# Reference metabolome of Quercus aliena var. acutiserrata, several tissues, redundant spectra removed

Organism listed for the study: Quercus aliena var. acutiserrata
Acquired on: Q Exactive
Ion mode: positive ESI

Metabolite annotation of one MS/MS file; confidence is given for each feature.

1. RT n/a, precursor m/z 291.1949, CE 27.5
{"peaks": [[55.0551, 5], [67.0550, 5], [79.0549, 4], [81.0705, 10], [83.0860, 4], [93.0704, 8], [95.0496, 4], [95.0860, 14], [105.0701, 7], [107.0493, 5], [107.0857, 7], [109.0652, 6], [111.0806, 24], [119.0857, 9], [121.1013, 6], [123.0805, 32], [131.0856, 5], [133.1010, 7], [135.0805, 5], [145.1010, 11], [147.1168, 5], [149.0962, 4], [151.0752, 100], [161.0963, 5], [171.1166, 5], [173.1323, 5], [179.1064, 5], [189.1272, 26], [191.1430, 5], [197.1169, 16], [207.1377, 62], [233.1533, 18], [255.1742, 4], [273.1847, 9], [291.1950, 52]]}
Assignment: The ion is C18H27O3+.
Peak formulas, by exact mass: 55.0551: C4H7+; 67.0550: C5H7+; 79.0549: C6H7+; 81.0705: C6H9+; 83.0860: C6H11+; 93.0704: C7H9+; 95.0496: C6H7O+; 95.0860: C7H11+; 105.0701: C8H9+; 107.0493: C7H7O+; 107.0857: C8H11+; 109.0652: C7H9O+; 111.0806: C7H11O+; 119.0857: C9H11+; 121.1013: C9H13+; 123.0805: C8H11O+; 131.0856: C10H11+; 133.1010: C10H13+; 135.0805: C9H11O+; 145.1010: C11H13+; 147.1168: C11H15+; 149.0962: C10H13O+; 151.0752: C9H11O2+; 161.0963: C11H13O+; 171.1166: C13H15+; 173.1323: C13H17+; 179.1064: C11H15O2+; 189.1272: C13H17O+; 191.1430: C13H19O+; 197.1169: C11H17O3+ loss of C7H10; 207.1377: C13H19O2+ loss of C5H8O; 233.1533: C15H21O2+ loss of C3H6O; 255.1742: C18H23O+ loss of 2 H2O; 273.1847: C18H25O2+ loss of H2O; 291.1950: precursor

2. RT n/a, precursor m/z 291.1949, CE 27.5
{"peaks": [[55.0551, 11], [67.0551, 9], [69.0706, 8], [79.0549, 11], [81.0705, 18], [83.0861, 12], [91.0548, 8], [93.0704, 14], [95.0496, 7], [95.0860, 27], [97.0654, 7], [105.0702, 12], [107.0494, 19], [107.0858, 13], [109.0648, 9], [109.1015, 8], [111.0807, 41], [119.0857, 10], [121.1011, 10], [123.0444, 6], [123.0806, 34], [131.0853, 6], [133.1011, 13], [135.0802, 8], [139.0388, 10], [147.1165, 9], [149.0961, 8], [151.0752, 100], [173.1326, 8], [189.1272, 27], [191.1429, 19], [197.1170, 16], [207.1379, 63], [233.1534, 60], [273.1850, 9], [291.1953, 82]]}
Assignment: The ion is C18H27O3+.
Peak formulas, by exact mass: 55.0551: C4H7+; 67.0551: C5H7+; 69.0706: C5H9+; 79.0549: C6H7+; 81.0705: C6H9+; 83.0861: C6H11+; 91.0548: C7H7+; 93.0704: C7H9+; 95.0496: C6H7O+; 95.0860: C7H11+; 97.0654: C6H9O+; 105.0702: C8H9+; 107.0494: C7H7O+; 107.0858: C8H11+; 109.0648: C7H9O+; 109.1015: C8H13+; 111.0807: C7H11O+; 119.0857: C9H11+; 121.1011: C9H13+; 123.0444: C7H7O2+; 123.0806: C8H11O+; 131.0853: C10H11+; 133.1011: C10H13+; 135.0802: C9H11O+; 139.0388: C7H7O3+; 147.1165: C11H15+; 149.0961: C10H13O+; 151.0752: C9H11O2+; 173.1326: C13H17+; 189.1272: C13H17O+; 191.1429: C13H19O+; 197.1170: C11H17O3+ loss of C7H10; 207.1379: C13H19O2+ loss of C5H8O; 233.1534: C15H21O2+ loss of C3H6O; 273.1850: C18H25O2+ loss of H2O; 291.1953: precursor

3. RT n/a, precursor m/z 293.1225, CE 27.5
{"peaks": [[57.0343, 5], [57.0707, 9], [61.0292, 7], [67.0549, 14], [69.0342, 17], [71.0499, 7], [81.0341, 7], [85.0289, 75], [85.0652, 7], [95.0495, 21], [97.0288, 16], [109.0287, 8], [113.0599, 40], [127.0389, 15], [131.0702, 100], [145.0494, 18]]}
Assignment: Ion C12H21O8+, likely [M+H]+ of C12H20O8; structure open.
Possible structures for C12H20O8 [M+H]+ (probability): CC1(C)COC(=O)C1OC1OC(CO)C(O)C(O)C1O: 0.20; other: 0.80
Peak formulas, by exact mass: 57.0343: C3H5O+; 57.0707: C4H9+; 61.0292: C2H5O2+; 67.0549: C5H7+; 69.0342: C4H5O+; 71.0499: C4H7O+; 81.0341: C5H5O+; 85.0289: C4H5O2+; 85.0652: C5H9O+; 95.0495: C6H7O+; 97.0288: C5H5O2+; 109.0287: C6H5O2+; 113.0599: C6H9O2+; 127.0389: C6H7O3+; 131.0702: C6H11O3+; 145.0494: C6H9O4+

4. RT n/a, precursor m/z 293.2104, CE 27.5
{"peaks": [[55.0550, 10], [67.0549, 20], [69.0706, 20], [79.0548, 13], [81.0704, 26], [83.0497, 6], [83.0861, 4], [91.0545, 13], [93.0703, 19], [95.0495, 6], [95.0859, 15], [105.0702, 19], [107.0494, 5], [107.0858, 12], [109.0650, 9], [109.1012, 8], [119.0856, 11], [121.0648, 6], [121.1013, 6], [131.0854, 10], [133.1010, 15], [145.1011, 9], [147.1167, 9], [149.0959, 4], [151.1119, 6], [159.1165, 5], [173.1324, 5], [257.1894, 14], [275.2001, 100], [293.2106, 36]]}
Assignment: Ion C18H29O3+, likely [M+H]+ of C18H28O3; structure open. Likely class: Fatty Acyls.
Peak formulas, by exact mass: 55.0550: C4H7+; 67.0549: C5H7+; 69.0706: C5H9+; 79.0548: C6H7+; 81.0704: C6H9+; 83.0497: C5H7O+; 83.0861: C6H11+; 91.0545: C7H7+; 93.0703: C7H9+; 95.0495: C6H7O+; 95.0859: C7H11+; 105.0702: C8H9+; 107.0494: C7H7O+; 107.0858: C8H11+; 109.0650: C7H9O+; 109.1012: C8H13+; 119.0856: C9H11+; 121.0648: C8H9O+; 121.1013: C9H13+; 131.0854: C10H11+; 133.1010: C10H13+; 145.1011: C11H13+; 147.1167: C11H15+; 149.0959: C10H13O+; 151.1119: C10H15O+; 159.1165: C12H15+; 173.1324: C13H17+; 257.1894: C18H25O+ loss of 2 H2O; 275.2001: C18H27O2+ loss of H2O; 293.2106: precursor

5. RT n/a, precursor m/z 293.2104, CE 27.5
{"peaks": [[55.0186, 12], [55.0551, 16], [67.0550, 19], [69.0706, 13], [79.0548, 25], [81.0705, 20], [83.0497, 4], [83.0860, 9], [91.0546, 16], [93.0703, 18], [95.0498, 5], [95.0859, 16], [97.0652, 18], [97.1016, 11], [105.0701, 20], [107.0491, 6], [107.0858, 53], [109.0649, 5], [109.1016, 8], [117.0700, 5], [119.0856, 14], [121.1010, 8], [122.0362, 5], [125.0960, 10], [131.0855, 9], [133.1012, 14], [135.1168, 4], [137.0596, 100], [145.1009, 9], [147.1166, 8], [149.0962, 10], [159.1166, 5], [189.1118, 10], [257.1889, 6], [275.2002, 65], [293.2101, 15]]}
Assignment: Ion C18H29O3+, likely [M+H]+ of C18H28O3; structure open.
Possible structures for C18H28O3 [M+H]+ (probability): FA 18:4+1O, CCC=CCC1C(=O)C=CC1CCCCCCCC(=O)O: 0.13; other: 0.87
Peak formulas, by exact mass: 55.0186: C3H3O+; 55.0551: C4H7+; 67.0550: C5H7+; 69.0706: C5H9+; 79.0548: C6H7+; 81.0705: C6H9+; 83.0497: C5H7O+; 83.0860: C6H11+; 91.0546: C7H7+; 93.0703: C7H9+; 95.0498: C6H7O+; 95.0859: C7H11+; 97.0652: C6H9O+; 97.1016: C7H13+; 105.0701: C8H9+; 107.0491: C7H7O+; 107.0858: C8H11+; 109.0649: C7H9O+; 109.1016: C8H13+; 117.0700: C9H9+; 119.0856: C9H11+; 121.1010: C9H13+; 125.0960: C8H13O+; 131.0855: C10H11+; 133.1012: C10H13+; 135.1168: C10H15+; 137.0596: C8H9O2+; 145.1009: C11H13+; 147.1166: C11H15+; 149.0962: C10H13O+; 159.1166: C12H15+; 275.2002: C18H27O2+ loss of H2O; 293.2101: precursor

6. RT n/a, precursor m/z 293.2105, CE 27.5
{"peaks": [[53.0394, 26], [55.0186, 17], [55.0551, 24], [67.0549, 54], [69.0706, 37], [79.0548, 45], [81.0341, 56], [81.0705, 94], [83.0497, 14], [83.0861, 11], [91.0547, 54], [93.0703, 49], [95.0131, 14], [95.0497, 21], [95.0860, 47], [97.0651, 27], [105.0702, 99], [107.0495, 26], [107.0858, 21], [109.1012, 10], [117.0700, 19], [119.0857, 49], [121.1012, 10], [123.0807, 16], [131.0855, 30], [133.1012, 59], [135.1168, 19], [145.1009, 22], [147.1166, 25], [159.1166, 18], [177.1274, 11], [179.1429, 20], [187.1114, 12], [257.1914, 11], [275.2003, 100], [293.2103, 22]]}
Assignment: The ion is C18H29O3+. Likely class: Fatty Acyls.
Peak formulas, by exact mass: 53.0394: C4H5+; 55.0186: C3H3O+; 55.0551: C4H7+; 67.0549: C5H7+; 69.0706: C5H9+; 79.0548: C6H7+; 81.0341: C5H5O+; 81.0705: C6H9+; 83.0497: C5H7O+; 83.0861: C6H11+; 91.0547: C7H7+; 93.0703: C7H9+; 95.0131: C5H3O2+; 95.0497: C6H7O+; 95.0860: C7H11+; 97.0651: C6H9O+; 105.0702: C8H9+; 107.0495: C7H7O+; 107.0858: C8H11+; 109.1012: C8H13+; 117.0700: C9H9+; 119.0857: C9H11+; 121.1012: C9H13+; 123.0807: C8H11O+; 131.0855: C10H11+; 133.1012: C10H13+; 135.1168: C10H15+; 145.1009: C11H13+; 147.1166: C11H15+; 159.1166: C12H15+; 177.1274: C12H17O+; 179.1429: C12H19O+; 275.2003: C18H27O2+ loss of H2O; 293.2103: precursor

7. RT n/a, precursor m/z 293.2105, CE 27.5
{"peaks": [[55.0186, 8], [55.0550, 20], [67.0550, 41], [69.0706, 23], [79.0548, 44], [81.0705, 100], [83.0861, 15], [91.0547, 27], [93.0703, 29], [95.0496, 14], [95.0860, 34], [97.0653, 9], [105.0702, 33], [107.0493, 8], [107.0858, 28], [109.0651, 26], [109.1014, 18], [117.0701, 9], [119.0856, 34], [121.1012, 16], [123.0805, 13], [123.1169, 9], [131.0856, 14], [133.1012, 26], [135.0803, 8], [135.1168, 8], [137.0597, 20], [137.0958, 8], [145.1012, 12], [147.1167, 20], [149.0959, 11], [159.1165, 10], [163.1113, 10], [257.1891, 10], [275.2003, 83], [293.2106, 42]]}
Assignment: The ion is C18H29O3+.
Peak formulas, by exact mass: 55.0186: C3H3O+; 55.0550: C4H7+; 67.0550: C5H7+; 69.0706: C5H9+; 79.0548: C6H7+; 81.0705: C6H9+; 83.0861: C6H11+; 91.0547: C7H7+; 93.0703: C7H9+; 95.0496: C6H7O+; 95.0860: C7H11+; 97.0653: C6H9O+; 105.0702: C8H9+; 107.0493: C7H7O+; 107.0858: C8H11+; 109.0651: C7H9O+; 109.1014: C8H13+; 117.0701: C9H9+; 119.0856: C9H11+; 121.1012: C9H13+; 123.0805: C8H11O+; 123.1169: C9H15+; 131.0856: C10H11+; 133.1012: C10H13+; 135.0803: C9H11O+; 135.1168: C10H15+; 137.0597: C8H9O2+; 137.0958: C9H13O+; 145.1012: C11H13+; 147.1167: C11H15+; 149.0959: C10H13O+; 159.1165: C12H15+; 163.1113: C11H15O+; 275.2003: C18H27O2+ loss of H2O; 293.2106: precursor

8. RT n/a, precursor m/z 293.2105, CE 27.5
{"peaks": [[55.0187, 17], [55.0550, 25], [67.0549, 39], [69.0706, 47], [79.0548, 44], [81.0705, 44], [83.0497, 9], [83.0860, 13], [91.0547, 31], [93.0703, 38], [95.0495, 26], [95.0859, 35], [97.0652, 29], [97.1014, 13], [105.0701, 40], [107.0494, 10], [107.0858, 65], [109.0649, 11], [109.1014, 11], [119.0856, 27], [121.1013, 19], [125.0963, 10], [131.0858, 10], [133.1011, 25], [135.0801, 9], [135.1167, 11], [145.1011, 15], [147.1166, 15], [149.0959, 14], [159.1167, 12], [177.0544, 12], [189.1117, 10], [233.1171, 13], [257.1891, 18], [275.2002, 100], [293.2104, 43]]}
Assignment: The ion is C18H29O3+. Likely class: Fatty Acyls.
Peak formulas, by exact mass: 55.0187: C3H3O+; 55.0550: C4H7+; 67.0549: C5H7+; 69.0706: C5H9+; 79.0548: C6H7+; 81.0705: C6H9+; 83.0497: C5H7O+; 83.0860: C6H11+; 91.0547: C7H7+; 93.0703: C7H9+; 95.0495: C6H7O+; 95.0859: C7H11+; 97.0652: C6H9O+; 97.1014: C7H13+; 105.0701: C8H9+; 107.0494: C7H7O+; 107.0858: C8H11+; 109.0649: C7H9O+; 109.1014: C8H13+; 119.0856: C9H11+; 121.1013: C9H13+; 125.0963: C8H13O+; 131.0858: C10H11+; 133.1011: C10H13+; 135.0801: C9H11O+; 135.1167: C10H15+; 145.1011: C11H13+; 147.1166: C11H15+; 149.0959: C10H13O+; 159.1167: C12H15+; 275.2002: C18H27O2+ loss of H2O; 293.2104: precursor

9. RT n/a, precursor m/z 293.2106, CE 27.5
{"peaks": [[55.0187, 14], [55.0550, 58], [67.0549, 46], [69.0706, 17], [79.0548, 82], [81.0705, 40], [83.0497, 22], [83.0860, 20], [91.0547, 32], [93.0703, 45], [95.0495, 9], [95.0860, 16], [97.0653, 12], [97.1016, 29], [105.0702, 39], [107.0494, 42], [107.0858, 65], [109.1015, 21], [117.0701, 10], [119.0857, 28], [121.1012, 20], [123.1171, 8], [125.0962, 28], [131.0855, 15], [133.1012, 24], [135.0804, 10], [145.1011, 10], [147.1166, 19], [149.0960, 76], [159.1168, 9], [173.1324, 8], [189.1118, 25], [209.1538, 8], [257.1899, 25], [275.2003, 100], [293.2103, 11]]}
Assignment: The ion is C18H29O3+. Likely class: Fatty Acyls.
Peak formulas, by exact mass: 55.0187: C3H3O+; 55.0550: C4H7+; 67.0549: C5H7+; 69.0706: C5H9+; 79.0548: C6H7+; 81.0705: C6H9+; 83.0497: C5H7O+; 83.0860: C6H11+; 91.0547: C7H7+; 93.0703: C7H9+; 95.0495: C6H7O+; 95.0860: C7H11+; 97.0653: C6H9O+; 97.1016: C7H13+; 105.0702: C8H9+; 107.0494: C7H7O+; 107.0858: C8H11+; 109.1015: C8H13+; 117.0701: C9H9+; 119.0857: C9H11+; 121.1012: C9H13+; 123.1171: C9H15+; 125.0962: C8H13O+; 131.0855: C10H11+; 133.1012: C10H13+; 135.0804: C9H11O+; 145.1011: C11H13+; 147.1166: C11H15+; 149.0960: C10H13O+; 159.1168: C12H15+; 173.1324: C13H17+; 209.1538: C13H21O2+ loss of C5H8O; 257.1899: C18H25O+ loss of 2 H2O; 275.2003: C18H27O2+ loss of H2O; 293.2103: precursor

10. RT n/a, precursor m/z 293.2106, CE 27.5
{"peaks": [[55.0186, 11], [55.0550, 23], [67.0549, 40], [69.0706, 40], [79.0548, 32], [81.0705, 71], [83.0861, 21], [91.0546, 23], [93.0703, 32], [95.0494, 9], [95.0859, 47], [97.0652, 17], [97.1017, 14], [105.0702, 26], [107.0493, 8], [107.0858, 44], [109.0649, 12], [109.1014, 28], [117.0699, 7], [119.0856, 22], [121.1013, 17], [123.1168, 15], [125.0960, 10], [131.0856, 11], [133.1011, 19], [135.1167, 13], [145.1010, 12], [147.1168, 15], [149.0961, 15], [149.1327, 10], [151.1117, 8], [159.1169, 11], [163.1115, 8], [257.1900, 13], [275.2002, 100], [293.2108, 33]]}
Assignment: The ion is C18H29O3+. Likely class: Fatty Acyls.
Peak formulas, by exact mass: 55.0186: C3H3O+; 55.0550: C4H7+; 67.0549: C5H7+; 69.0706: C5H9+; 79.0548: C6H7+; 81.0705: C6H9+; 83.0861: C6H11+; 91.0546: C7H7+; 93.0703: C7H9+; 95.0494: C6H7O+; 95.0859: C7H11+; 97.0652: C6H9O+; 97.1017: C7H13+; 105.0702: C8H9+; 107.0493: C7H7O+; 107.0858: C8H11+; 109.0649: C7H9O+; 109.1014: C8H13+; 117.0699: C9H9+; 119.0856: C9H11+; 121.1013: C9H13+; 123.1168: C9H15+; 125.0960: C8H13O+; 131.0856: C10H11+; 133.1011: C10H13+; 135.1167: C10H15+; 145.1010: C11H13+; 147.1168: C11H15+; 149.0961: C10H13O+; 149.1327: C11H17+; 151.1117: C10H15O+; 159.1169: C12H15+; 163.1115: C11H15O+; 257.1900: C18H25O+ loss of 2 H2O; 275.2002: C18H27O2+ loss of H2O; 293.2108: precursor

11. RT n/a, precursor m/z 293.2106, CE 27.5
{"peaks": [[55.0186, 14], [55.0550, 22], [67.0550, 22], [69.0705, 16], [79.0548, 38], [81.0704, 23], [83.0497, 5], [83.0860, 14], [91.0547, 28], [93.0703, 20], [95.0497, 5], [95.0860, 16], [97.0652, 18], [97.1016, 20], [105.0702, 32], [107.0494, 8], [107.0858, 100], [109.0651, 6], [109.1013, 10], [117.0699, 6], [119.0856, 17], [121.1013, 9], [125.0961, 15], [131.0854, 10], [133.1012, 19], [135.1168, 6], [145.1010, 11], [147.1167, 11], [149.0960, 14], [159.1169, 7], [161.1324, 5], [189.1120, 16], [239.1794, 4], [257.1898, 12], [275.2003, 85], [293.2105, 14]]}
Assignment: The ion is C18H29O3+.
Peak formulas, by exact mass: 55.0186: C3H3O+; 55.0550: C4H7+; 67.0550: C5H7+; 69.0705: C5H9+; 79.0548: C6H7+; 81.0704: C6H9+; 83.0497: C5H7O+; 83.0860: C6H11+; 91.0547: C7H7+; 93.0703: C7H9+; 95.0497: C6H7O+; 95.0860: C7H11+; 97.0652: C6H9O+; 97.1016: C7H13+; 105.0702: C8H9+; 107.0494: C7H7O+; 107.0858: C8H11+; 109.0651: C7H9O+; 109.1013: C8H13+; 117.0699: C9H9+; 119.0856: C9H11+; 121.1013: C9H13+; 125.0961: C8H13O+; 131.0854: C10H11+; 133.1012: C10H13+; 135.1168: C10H15+; 145.1010: C11H13+; 147.1167: C11H15+; 149.0960: C10H13O+; 159.1169: C12H15+; 161.1324: C12H17+; 239.1794: C18H23+ loss of 3 H2O; 257.1898: C18H25O+ loss of 2 H2O; 275.2003: C18H27O2+ loss of H2O; 293.2105: precursor

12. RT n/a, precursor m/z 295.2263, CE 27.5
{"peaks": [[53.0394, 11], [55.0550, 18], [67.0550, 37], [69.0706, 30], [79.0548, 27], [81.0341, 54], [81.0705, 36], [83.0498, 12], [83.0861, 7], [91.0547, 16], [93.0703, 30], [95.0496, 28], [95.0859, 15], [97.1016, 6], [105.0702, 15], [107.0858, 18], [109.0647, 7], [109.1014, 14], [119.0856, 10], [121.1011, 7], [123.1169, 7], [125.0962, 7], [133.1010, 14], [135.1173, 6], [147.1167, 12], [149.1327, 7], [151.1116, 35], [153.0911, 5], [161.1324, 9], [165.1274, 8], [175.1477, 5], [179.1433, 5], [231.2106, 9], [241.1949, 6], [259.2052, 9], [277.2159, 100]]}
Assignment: The ion is C18H31O3+.
Peak formulas, by exact mass: 53.0394: C4H5+; 55.0550: C4H7+; 67.0550: C5H7+; 69.0706: C5H9+; 79.0548: C6H7+; 81.0341: C5H5O+; 81.0705: C6H9+; 83.0498: C5H7O+; 83.0861: C6H11+; 91.0547: C7H7+; 93.0703: C7H9+; 95.0496: C6H7O+; 95.0859: C7H11+; 97.1016: C7H13+; 105.0702: C8H9+; 107.0858: C8H11+; 109.0647: C7H9O+; 109.1014: C8H13+; 119.0856: C9H11+; 121.1011: C9H13+; 123.1169: C9H15+; 125.0962: C8H13O+; 133.1010: C10H13+; 135.1173: C10H15+; 147.1167: C11H15+; 149.1327: C11H17+; 151.1116: C10H15O+; 153.0911: C9H13O2+; 161.1324: C12H17+; 165.1274: C11H17O+; 175.1477: C13H19+; 179.1433: C12H19O+; 231.2106: C17H27+ loss of CH2O2 + H2O; 241.1949: C18H25+ loss of 3 H2O; 259.2052: C18H27O+ loss of 2 H2O; 277.2159: C18H29O2+ loss of H2O
